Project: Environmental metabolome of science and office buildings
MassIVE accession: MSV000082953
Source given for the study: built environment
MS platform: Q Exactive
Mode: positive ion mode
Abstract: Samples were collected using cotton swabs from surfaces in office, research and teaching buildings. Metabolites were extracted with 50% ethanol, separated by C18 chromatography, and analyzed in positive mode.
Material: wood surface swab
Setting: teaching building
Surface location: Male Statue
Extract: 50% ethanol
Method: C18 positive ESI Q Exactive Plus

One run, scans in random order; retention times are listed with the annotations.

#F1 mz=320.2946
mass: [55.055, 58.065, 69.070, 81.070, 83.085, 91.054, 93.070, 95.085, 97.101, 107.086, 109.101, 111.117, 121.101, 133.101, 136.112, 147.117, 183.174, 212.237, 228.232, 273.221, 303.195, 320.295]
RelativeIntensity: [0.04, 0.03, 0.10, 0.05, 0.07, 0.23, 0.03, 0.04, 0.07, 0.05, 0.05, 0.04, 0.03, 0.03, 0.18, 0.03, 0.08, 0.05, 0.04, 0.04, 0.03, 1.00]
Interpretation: Ion formula C21H38NO+; adduct and structure open. Class: Benzene and substituted derivatives. Observed at 5.31 min.
Peak formulas, by exact mass: 55.055 C4H7+; 58.065 C3H8N+; 69.070 C5H9+; 81.070 C6H9+; 83.085 C6H11+; 91.054 C7H7+; 93.070 C7H9+; 95.085 C7H11+; 97.101 C7H13+; 107.086 C8H11+; 109.101 C8H13+; 111.117 C8H15+; 121.101 C9H13+ loss of C12H25NO; 133.101 C10H13+ loss of C11H25NO; 136.112 C9H14N+ loss of C12H24O; 147.117 C11H15+ loss of C10H23NO; 183.174 C12H23O+ loss of C9H15N; 212.237 C14H30N+ loss of C7H8O; 228.232 C14H30NO+ loss of C7H8; 320.295 precursor
Structure candidates for C21H38NO [M]+, most likely first: 0.10 benzyl-(2-hydroxydodecyl)-dimethylazanium, CCCCCCCCCCC(O)C[N+](C)(C)Cc1ccccc1; 0.06 CCCCCCCCCCCC(O)[N+](C)(C)Cc1ccccc1 (in silico); 0.84 something else

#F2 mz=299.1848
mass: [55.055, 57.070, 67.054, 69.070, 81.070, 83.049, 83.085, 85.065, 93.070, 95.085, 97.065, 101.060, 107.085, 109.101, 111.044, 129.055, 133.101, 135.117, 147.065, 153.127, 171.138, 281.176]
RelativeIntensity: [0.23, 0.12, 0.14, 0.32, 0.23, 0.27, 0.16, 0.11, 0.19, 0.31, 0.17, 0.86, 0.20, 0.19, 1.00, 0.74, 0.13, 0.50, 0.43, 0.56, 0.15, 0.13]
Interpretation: Ion formula C16H27O5+; adduct and structure open. Observed at 5.08 min.
Peak formulas, by exact mass: 55.055 C4H7+; 57.070 C4H9+; 67.054 C5H7+; 69.070 C5H9+; 81.070 C6H9+; 83.049 C5H7O+; 83.085 C6H11+; 85.065 C5H9O+; 93.070 C7H9+; 95.085 C7H11+; 97.065 C6H9O+; 101.060 C5H9O2+ loss of C11H18O3; 107.085 C8H11+ loss of C8H16O5; 109.101 C8H13+ loss of C8H14O5; 111.044 C6H7O2+ loss of C10H20O3; 129.055 C6H9O3+ loss of C10H18O2; 133.101 C10H13+ loss of C6H14O5; 135.117 C10H15+ loss of C6H12O5; 147.065 C6H11O4+ loss of C10H16O; 153.127 C10H17O+ loss of C6H10O4; 171.138 C10H19O2+ loss of C6H8O3; 281.176 C16H25O4+ loss of H2O

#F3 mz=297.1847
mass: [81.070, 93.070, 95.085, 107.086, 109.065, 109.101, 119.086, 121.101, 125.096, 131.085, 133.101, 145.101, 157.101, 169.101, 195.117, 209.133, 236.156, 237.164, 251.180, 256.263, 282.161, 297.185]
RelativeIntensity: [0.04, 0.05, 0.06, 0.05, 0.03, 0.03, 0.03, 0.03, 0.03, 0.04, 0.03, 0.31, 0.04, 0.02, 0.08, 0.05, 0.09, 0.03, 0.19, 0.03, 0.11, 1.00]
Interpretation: Ion formula C20H25O2+; adduct and structure open. Observed at 4.78 min.
Peak formulas, by exact mass: 81.070 C6H9+; 93.070 C7H9+; 95.085 C7H11+; 107.086 C8H11+ loss of C12H14O2; 109.065 C7H9O+ loss of C13H16O; 109.101 C8H13+ loss of C12H12O2; 119.086 C9H11+ loss of C11H14O2; 121.101 C9H13+ loss of C11H12O2; 125.096 C8H13O+ loss of C12H12O; 131.085 C10H11+ loss of C10H14O2; 133.101 C10H13+ loss of C10H12O2; 145.101 C11H13+ loss of C9H12O2; 157.101 C12H13+ loss of C8H12O2; 169.101 C13H13+ loss of C7H12O2; 195.117 C15H15+ loss of C5H10O2; 209.133 C16H17+ loss of C4H8O2; 236.156 C18H20+•; 237.164 C18H21+ loss of C2H4O2; 251.180 C19H23+ loss of CH2O2; 282.161 C19H22O2+•; 297.185 precursor

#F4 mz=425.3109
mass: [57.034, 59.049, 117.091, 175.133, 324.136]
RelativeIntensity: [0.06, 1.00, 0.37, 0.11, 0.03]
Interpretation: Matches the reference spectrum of PPG (7). Formula C21H44O8, ion [M+H]+, structure CC(O)COC(C)COC(C)COC(C)COC(C)COC(C)COC(C)CO. No standard was run, so an isomer is possible. Observed at 4.49 min.
Peak formulas, by exact mass: 57.034 C3H5O+; 59.049 C3H7O+; 117.091 C6H13O2+; 175.133 C9H19O3+

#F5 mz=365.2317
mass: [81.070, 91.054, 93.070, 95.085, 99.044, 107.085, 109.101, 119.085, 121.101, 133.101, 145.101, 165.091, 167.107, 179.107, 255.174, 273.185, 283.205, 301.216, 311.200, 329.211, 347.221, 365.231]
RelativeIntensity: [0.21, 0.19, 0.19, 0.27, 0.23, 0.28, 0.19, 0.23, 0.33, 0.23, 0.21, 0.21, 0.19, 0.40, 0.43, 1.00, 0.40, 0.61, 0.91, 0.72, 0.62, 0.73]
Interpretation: Ion formula C21H33O5+; adduct and structure open. Observed at 4.89 min.
Peak formulas, by exact mass: 81.070 C6H9+; 91.054 C7H7+; 93.070 C7H9+; 95.085 C7H11+; 99.044 C5H7O2+; 107.085 C8H11+; 109.101 C8H13+; 119.085 C9H11+; 121.101 C9H13+; 133.101 C10H13+; 145.101 C11H13+; 165.091 C10H13O2+; 167.107 C10H15O2+ loss of C11H18O3; 179.107 C11H15O2+ loss of C10H18O3; 255.174 C18H23O+ loss of C3H10O4; 273.185 C18H25O2+ loss of C3H8O3; 283.205 C20H27O+ loss of CH6O4; 301.216 C20H29O2+ loss of CH2O2 + H2O; 311.200 C21H27O2+ loss of 3 H2O; 329.211 C21H29O3+ loss of 2 H2O; 347.221 C21H31O4+ loss of H2O; 365.231 precursor

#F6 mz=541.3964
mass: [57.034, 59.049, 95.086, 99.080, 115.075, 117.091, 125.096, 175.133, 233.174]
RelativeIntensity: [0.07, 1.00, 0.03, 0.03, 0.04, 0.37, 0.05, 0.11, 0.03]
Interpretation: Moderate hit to PPG (9), CC(O)COC(C)COC(C)COC(C)COC(C)COC(C)COC(C)COC(C)COC(C)CO; C27H56O10 as [M+H]+. The formula is firmer than the structure. Observed at 5.20 min.
Peak formulas, by exact mass: 57.034 C3H5O+; 59.049 C3H7O+; 99.080 C6H11O+; 115.075 C6H11O2+; 117.091 C6H13O2+; 175.133 C9H19O3+; 233.174 C12H25O4+

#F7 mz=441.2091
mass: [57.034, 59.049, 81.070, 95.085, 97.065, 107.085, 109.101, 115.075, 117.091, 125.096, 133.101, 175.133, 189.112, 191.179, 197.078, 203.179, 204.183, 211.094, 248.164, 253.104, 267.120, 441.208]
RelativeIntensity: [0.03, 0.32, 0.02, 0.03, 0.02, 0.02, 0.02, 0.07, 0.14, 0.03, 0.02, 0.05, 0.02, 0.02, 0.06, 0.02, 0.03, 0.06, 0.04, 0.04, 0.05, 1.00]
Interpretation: Likely formula C20H34O9 ([M+Na]+, ion C20H34NaO9+). Observed at 4.54 min.
Peak formulas, by exact mass: 57.034 C3H5O+; 59.049 C3H7O+; 81.070 C6H9+; 95.085 C7H11+; 97.065 C6H9O+; 107.085 C8H11+; 109.101 C8H13+; 115.075 C6H11O2+; 117.091 C6H13O2+; 125.096 C8H13O+; 133.101 C10H13+; 175.133 C9H19O3+; 189.112 C9H17O4+; 191.179 C14H23+; 197.078 C8H14NaO4+; 203.179 C15H23+; 211.094 C9H16NaO4+; 253.104 C11H18NaO5+ loss of C9H16O4; 267.120 C12H20NaO5+ loss of C8H14O4; 441.208 precursor

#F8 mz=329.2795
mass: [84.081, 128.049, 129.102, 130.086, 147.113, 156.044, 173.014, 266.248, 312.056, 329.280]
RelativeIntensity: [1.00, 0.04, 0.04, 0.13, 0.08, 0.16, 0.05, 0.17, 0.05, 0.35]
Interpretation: Putatively Lauroyl Lysine (C18H36N2O3, [M+H]+): CCCCCCCCCCCC(=O)NCCCCC(N)C(=O)O Could also be Lys-C12:0. (Organic acids and derivatives > Carboxylic acids and derivatives). Observed at 5.13 min.
Peak formulas, by exact mass: 84.081 C5H10N+; 129.102 C6H13N2O+; 130.086 C6H12NO2+ loss of C12H25NO; 147.113 C6H15N2O2+ loss of C12H22O; 266.248 C17H32NO+ loss of CH5NO2; 329.280 precursor

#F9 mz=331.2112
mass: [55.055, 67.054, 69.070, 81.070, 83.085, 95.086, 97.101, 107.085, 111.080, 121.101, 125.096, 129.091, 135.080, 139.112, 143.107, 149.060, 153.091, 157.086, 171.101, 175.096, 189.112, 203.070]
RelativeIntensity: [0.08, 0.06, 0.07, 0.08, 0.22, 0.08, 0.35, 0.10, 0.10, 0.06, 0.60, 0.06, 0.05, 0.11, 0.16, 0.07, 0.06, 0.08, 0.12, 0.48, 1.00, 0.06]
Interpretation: Likely formula C17H30O6 ([M+H]+, ion C17H31O6+). Observed at 5.22 min.
Peak formulas, by exact mass: 55.055 C4H7+; 67.054 C5H7+; 69.070 C5H9+; 81.070 C6H9+; 83.085 C6H11+; 95.086 C7H11+; 97.101 C7H13+; 107.085 C8H11+; 111.080 C7H11O+; 121.101 C9H13+; 125.096 C8H13O+; 129.091 C7H13O2+; 135.080 C9H11O+ loss of C8H20O5; 139.112 C9H15O+ loss of C8H16O5; 143.107 C8H15O2+ loss of C9H16O4; 149.060 C9H9O2+ loss of C8H22O4; 153.091 C9H13O2+ loss of C8H18O4; 157.086 C8H13O3+ loss of C9H18O3; 171.101 C9H15O3+ loss of C8H16O3; 175.096 C8H15O4+ loss of C9H16O2; 189.112 C9H17O4+ loss of C8H14O2

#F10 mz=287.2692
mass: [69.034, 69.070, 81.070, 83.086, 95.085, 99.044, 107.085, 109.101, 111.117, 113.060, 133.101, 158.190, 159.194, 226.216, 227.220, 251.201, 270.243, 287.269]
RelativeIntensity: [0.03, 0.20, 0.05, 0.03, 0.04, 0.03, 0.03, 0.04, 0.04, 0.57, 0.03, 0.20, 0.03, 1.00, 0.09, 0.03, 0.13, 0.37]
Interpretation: Likely formula C16H34N2O2 ([M+H]+, ion C16H35N2O2+). Observed at 5.05 min.
Peak formulas, by exact mass: 69.070 C5H9+; 81.070 C6H9+; 95.085 C7H11+ loss of C9H24N2O2; 109.101 C8H13+ loss of C8H22N2O2; 113.060 C6H9O2+ loss of C10H26N2; 158.190 C10H24N+ loss of C6H11NO2; 226.216 C14H28NO+ loss of C2H7NO; 270.243 C16H32NO2+ loss of NH3; 287.269 precursor

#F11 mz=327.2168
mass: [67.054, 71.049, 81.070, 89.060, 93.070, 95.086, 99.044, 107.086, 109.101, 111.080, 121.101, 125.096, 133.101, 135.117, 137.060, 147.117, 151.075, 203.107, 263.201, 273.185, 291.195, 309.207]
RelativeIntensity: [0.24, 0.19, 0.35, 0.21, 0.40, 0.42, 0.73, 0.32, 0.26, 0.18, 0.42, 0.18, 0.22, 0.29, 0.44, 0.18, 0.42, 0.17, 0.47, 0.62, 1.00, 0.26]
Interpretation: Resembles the [M+H-H2O]+ spectrum of FA 18:2;O3 (m/z 311.2217); the precursor differs by +O. Ion formula C18H31O5+. The scaffold is a hypothesis. Observed at 5.28 min.
Peak formulas, by exact mass: 67.054 C5H7+; 71.049 C4H7O+; 81.070 C6H9+; 93.070 C7H9+; 95.086 C7H11+; 99.044 C5H7O2+; 107.086 C8H11+; 109.101 C8H13+; 111.080 C7H11O+; 121.101 C9H13+; 125.096 C8H13O+; 133.101 C10H13+ loss of C8H18O5; 135.117 C10H15+ loss of C8H16O5; 147.117 C11H15+ loss of C7H16O5; 151.075 C9H11O2+ loss of C9H20O3; 273.185 C18H25O2+ loss of 3 H2O; 291.195 C18H27O3+ loss of 2 H2O; 309.207 C18H29O4+ loss of H2O

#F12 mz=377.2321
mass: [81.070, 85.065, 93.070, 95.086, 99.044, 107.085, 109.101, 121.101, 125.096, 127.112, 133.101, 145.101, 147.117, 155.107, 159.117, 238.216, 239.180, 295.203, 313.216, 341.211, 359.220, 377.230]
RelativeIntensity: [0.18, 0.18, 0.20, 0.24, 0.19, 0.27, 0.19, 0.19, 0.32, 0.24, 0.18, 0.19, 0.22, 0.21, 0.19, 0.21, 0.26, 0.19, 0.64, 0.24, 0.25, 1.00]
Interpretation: Ion formula C22H33O5+; adduct and structure open. Observed at 5.00 min.
Peak formulas, by exact mass: 81.070 C6H9+; 85.065 C5H9O+; 93.070 C7H9+; 95.086 C7H11+; 99.044 C5H7O2+; 107.085 C8H11+; 109.101 C8H13+; 121.101 C9H13+; 125.096 C8H13O+; 127.112 C8H15O+; 133.101 C10H13+; 145.101 C11H13+; 147.117 C11H15+; 155.107 C9H15O2+; 159.117 C12H15+; 239.180 C18H23+ loss of C4H10O5; 313.216 C21H29O2+ loss of CH2O2 + H2O; 341.211 C22H29O3+ loss of 2 H2O; 359.220 C22H31O4+ loss of H2O; 377.230 precursor

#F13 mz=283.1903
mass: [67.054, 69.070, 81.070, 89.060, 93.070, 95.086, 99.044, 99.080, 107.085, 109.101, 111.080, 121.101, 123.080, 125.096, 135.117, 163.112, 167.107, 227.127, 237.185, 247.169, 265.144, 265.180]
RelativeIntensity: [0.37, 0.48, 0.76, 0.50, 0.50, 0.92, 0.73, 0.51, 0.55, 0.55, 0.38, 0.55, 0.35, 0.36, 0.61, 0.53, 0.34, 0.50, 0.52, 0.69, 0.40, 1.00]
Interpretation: Ion formula C16H27O4+; adduct and structure open. Observed at 5.17 min.
Peak formulas, by exact mass: 67.054 C5H7+; 69.070 C5H9+; 81.070 C6H9+; 93.070 C7H9+ loss of C9H18O4; 95.086 C7H11+ loss of C9H16O4; 99.044 C5H7O2+ loss of C11H20O2; 99.080 C6H11O+ loss of C10H16O3; 107.085 C8H11+ loss of C8H16O4; 109.101 C8H13+ loss of C8H14O4; 111.080 C7H11O+ loss of C9H16O3; 121.101 C9H13+ loss of C7H14O4; 123.080 C8H11O+ loss of C8H16O3; 125.096 C8H13O+ loss of C8H14O3; 135.117 C10H15+ loss of C6H12O4; 163.112 C11H15O+ loss of C5H12O3; 167.107 C10H15O2+ loss of C6H12O2; 227.127 C12H19O4+ loss of C4H8; 237.185 C15H25O2+ loss of CH2O2; 247.169 C16H23O2+ loss of 2 H2O; 265.180 C16H25O3+ loss of H2O

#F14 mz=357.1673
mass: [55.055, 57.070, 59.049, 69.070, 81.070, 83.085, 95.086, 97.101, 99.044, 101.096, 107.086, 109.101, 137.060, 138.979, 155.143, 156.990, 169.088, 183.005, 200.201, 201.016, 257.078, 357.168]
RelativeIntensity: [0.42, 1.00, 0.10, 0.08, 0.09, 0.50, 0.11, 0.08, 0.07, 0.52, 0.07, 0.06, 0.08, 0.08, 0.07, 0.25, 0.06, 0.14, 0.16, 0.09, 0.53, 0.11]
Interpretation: Likely formula C14H29O8P ([M+H]+, ion C14H30O8P+). Observed at 4.98 min.
Peak formulas, by exact mass: 55.055 C4H7+; 57.070 C4H9+; 59.049 C3H7O+; 69.070 C5H9+; 81.070 C6H9+; 83.085 C6H11+; 95.086 C7H11+; 97.101 C7H13+; 99.044 C5H7O2+; 101.096 C6H13O+; 107.086 C8H11+; 109.101 C8H13+; 137.060 C8H9O2+; 138.979 C2H4O5P+; 155.143 C10H19O+; 156.990 C2H6O6P+; 183.005 C4H8O6P+ loss of C10H22O2; 201.016 C4H10O7P+ loss of C10H20O; 257.078 C8H18O7P+ loss of C6H12O; 357.168 precursor
Structure candidates for C14H29O8P [M+H]+, most likely first: 0.15 CCCCOCCOP(=O)(OCCOCCCC)OCC(=O)O (in silico); 0.85 something else

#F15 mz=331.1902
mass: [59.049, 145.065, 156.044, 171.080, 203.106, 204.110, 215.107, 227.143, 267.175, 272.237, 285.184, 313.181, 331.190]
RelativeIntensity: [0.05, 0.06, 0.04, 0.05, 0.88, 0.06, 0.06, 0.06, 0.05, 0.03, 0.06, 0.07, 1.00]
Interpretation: Ion formula C20H27O4+; adduct and structure open. Observed at 4.81 min.
Peak formulas, by exact mass: 59.049 C3H7O+; 145.065 C10H9O+ loss of C10H18O3; 171.080 C12H11O+ loss of C8H16O3; 203.106 C13H15O2+ loss of C7H12O2; 215.107 C14H15O2+ loss of C6H12O2; 227.143 C16H19O+ loss of C4H8O3; 267.175 C19H23O+ loss of CH2O2 + H2O; 285.184 C19H25O2+ loss of CH2O2; 331.190 precursor

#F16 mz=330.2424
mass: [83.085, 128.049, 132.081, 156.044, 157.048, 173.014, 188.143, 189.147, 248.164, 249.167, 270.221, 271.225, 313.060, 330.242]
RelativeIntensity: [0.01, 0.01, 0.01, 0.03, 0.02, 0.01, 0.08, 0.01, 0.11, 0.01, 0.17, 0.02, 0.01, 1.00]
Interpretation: Ion formula C21H32NO2+; adduct and structure open. Observed at 4.59 min.
Peak formulas, by exact mass: 156.044 C10H6NO+ loss of C11H26O; 188.143 C13H18N+ loss of C8H14O2; 248.164 C15H22NO2+ loss of C6H10; 270.221 C19H28N+ loss of C2H4O2; 330.242 precursor

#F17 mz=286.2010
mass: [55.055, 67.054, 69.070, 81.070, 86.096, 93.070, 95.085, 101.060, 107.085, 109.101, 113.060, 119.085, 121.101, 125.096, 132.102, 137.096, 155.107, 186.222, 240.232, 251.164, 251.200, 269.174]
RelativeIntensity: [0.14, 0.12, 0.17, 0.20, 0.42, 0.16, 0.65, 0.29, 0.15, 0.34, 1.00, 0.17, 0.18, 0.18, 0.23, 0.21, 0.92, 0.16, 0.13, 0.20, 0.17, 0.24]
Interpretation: Ion formula C15H28NO4+; adduct and structure open. Class: Carboxylic acids and derivatives. Observed at 4.92 min.
Peak formulas, by exact mass: 55.055 C4H7+; 67.054 C5H7+; 69.070 C5H9+; 81.070 C6H9+; 86.096 C5H12N+; 93.070 C7H9+ loss of C8H19NO4; 95.085 C7H11+ loss of C8H17NO4; 101.060 C5H9O2+ loss of C10H19NO2; 107.085 C8H11+ loss of C7H17NO4; 109.101 C8H13+ loss of C7H15NO4; 113.060 C6H9O2+ loss of C9H19NO2; 119.085 C9H11+ loss of C6H17NO4; 121.101 C9H13+ loss of C6H15NO4; 125.096 C8H13O+ loss of C7H15NO3; 132.102 C6H14NO2+ loss of C9H14O2; 137.096 C9H13O+ loss of C6H15NO3; 155.107 C9H15O2+ loss of C6H13NO2; 186.222 C12H28N+ loss of C3O4; 251.164 C15H23O3+ loss of H2O + NH3; 269.174 C15H25O4+ loss of NH3

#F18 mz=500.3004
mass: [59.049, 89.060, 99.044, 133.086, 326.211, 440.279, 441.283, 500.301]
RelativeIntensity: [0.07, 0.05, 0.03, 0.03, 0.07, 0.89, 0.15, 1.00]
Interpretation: Ion formula C29H42NO6+; adduct and structure open. Observed at 4.75 min.
Peak formulas, by exact mass: 59.049 C3H7O+; 326.211 C21H28NO2+ loss of C8H14O4; 440.279 C27H38NO4+ loss of C2H4O2; 500.301 precursor

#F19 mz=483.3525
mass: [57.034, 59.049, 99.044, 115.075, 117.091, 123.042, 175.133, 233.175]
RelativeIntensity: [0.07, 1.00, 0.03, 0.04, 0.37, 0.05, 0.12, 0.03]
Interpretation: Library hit: PPG (8); C24H50O9; [M+H]+; CC(O)COC(C)COC(C)COC(C)COC(C)COC(C)COC(C)COC(C)CO. A positional isomer or stereoisomer could give the same spectrum. Observed at 4.85 min.
Peak formulas, by exact mass: 57.034 C3H5O+; 59.049 C3H7O+; 115.075 C6H11O2+; 117.091 C6H13O2+; 175.133 C9H19O3+; 233.175 C12H25O4+
